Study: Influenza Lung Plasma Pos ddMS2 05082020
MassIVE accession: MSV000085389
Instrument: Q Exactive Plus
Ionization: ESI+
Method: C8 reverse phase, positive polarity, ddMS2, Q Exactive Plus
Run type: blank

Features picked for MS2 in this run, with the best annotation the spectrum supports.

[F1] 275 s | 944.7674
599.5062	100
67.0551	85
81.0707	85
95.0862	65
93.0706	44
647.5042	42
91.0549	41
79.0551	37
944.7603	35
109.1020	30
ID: triacylglycerol; TG 58:10; C61H98O6; [M+NH4]+. Only the total of carbons and double bonds is known.

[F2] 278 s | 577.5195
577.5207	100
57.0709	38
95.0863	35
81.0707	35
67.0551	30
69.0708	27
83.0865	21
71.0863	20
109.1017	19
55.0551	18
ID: Main product ions: 95.0863 C7H11+, 81.0707 C6H9+, 57.0709 C4H9+. The ion is C37H69O4+. Class: Glycerolipids. Estimated probability 1.00.

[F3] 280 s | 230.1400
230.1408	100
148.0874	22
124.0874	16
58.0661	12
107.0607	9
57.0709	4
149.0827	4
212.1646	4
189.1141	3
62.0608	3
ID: Tentative composition C12H16N5+. Estimated probability 0.69.
